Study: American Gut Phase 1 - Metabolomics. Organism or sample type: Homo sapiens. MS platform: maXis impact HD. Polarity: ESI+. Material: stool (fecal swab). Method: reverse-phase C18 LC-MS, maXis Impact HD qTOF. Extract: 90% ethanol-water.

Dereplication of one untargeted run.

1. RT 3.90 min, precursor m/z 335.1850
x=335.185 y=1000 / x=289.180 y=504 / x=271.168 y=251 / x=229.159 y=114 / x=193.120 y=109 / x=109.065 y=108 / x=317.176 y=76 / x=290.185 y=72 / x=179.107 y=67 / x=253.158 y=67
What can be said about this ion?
Likely formula C19H26O5 ([M+H]+, ion C19H27O5+).
Annotated peaks: 109.065 = C7H9O+; 179.107 = C11H15O2+; 229.159 = C16H21O+; 253.158 = C18H21O+ loss of CH6O4; 271.168 = C18H23O2+ loss of CH2O2 + H2O; 289.180 = C18H25O3+ loss of CH2O2; 317.176 = C19H25O4+ loss of H2O; 335.185 = precursor

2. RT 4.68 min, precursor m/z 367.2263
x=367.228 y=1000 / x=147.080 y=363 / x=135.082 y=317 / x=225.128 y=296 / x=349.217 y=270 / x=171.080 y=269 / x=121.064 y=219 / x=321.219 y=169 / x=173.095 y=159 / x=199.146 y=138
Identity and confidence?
Ion formula C24H31O3+; adduct and structure open.
Annotated peaks: 121.064 = C8H9O+; 147.080 = C10H11O+; 171.080 = C12H11O+; 173.095 = C12H13O+; 225.128 = C16H17O+; 321.219 = C23H29O+ loss of CH2O2; 349.217 = C24H29O2+ loss of H2O; 367.228 = precursor

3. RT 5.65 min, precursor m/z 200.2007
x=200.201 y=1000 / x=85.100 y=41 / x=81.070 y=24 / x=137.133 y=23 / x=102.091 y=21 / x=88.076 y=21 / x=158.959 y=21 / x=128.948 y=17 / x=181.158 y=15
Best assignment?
Likely formula C12H25NO ([M+H]+, ion C12H26NO+).
Structure candidates for C12H25NO [M+H]+, most likely first: N-octylbutanamide, CCCCCCCCNC(=O)CCC (0.34); Dodecanamide, CCCCCCCCCCCC(N)=O (0.27); none of these (0.39)
Annotated peaks: 81.070 = C6H9+; 85.100 = C6H13+; 88.076 = C4H10NO+; 102.091 = C5H12NO+ loss of C7H14; 137.133 = C10H17+ loss of C2H9NO; 200.201 = precursor

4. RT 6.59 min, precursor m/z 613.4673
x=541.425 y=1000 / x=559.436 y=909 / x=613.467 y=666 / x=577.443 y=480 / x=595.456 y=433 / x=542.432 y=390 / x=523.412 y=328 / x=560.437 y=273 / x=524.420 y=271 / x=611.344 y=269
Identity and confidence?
Ion formula C35H65O8+; adduct and structure open. Class: Fatty Acyls.
Annotated peaks: 523.412 = C35H55O3+ loss of H10O5; 524.420 = C35H56O3+•; 541.425 = C35H57O4+ loss of H8O4; 542.432 = C35H58O4+•; 559.436 = C35H59O5+ loss of 3 H2O; 577.443 = C35H61O6+ loss of 2 H2O; 595.456 = C35H63O7+ loss of H2O; 613.467 = precursor

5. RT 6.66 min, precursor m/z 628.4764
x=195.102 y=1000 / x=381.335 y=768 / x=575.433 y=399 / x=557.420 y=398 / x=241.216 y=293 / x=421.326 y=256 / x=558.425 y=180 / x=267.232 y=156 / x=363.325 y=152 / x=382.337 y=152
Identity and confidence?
Likely formula C35H62O8 ([M+NH4]+, ion C35H66NO8+). Class: Fatty Acyls.
Annotated peaks: 195.102 = C11H15O3+; 241.216 = C15H29O2+; 267.232 = C17H31O2+; 363.325 = C24H43O2+; 381.335 = C24H45O3+; 557.420 = C35H57O5+ loss of H9NO3; 575.433 = C35H59O6+ loss of 2 H2O + NH3

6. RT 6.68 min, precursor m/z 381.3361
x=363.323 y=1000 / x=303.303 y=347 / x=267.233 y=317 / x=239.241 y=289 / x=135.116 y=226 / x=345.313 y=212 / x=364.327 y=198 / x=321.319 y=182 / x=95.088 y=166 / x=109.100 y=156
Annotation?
Ion formula C24H45O3+; adduct and structure open. Possibly formed in the source.
Annotated peaks: 109.100 = C8H13+; 135.116 = C10H15+; 267.233 = C17H31O2+; 303.303 = C22H39+ loss of C2H6O3; 345.313 = C24H41O+ loss of 2 H2O; 363.323 = C24H43O2+ loss of H2O

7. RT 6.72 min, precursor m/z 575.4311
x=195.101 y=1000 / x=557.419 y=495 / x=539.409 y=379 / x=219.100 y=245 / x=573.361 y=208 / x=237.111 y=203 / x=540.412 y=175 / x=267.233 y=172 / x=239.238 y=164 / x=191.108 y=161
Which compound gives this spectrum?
Ion formula C35H59O6+; adduct and structure open.
Structure candidates for C35H60O7 [M+H-H2O]+, most likely first: CCCCCCCCCCCCC(O)C1CCC(C(O)CCCCC(=O)CC2CCCC(CC3=CC(C)OC3=O)O2)O1 (0.30); none of these (0.70)
Annotated peaks: 195.101 = C11H15O3+; 219.100 = C13H15O3+; 237.111 = C13H17O4+; 267.233 = C17H31O2+; 539.409 = C35H55O4+ loss of 2 H2O; 557.419 = C35H57O5+ loss of H2O

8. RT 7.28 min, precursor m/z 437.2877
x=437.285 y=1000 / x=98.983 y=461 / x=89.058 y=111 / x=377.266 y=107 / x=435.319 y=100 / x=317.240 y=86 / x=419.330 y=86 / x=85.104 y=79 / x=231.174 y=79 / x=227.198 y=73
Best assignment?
Unknown.

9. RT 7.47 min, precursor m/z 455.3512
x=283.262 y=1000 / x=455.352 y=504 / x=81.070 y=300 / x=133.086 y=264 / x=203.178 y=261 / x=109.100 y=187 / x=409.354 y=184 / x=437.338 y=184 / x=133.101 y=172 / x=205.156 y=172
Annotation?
Ion formula C30H47O3+; adduct and structure open. Class: Prenol lipids.
Annotated peaks: 81.070 = C6H9+; 203.178 = C15H23+; 283.262 = C18H35O2+; 437.338 = C30H45O2+ loss of H2O; 455.352 = precursor
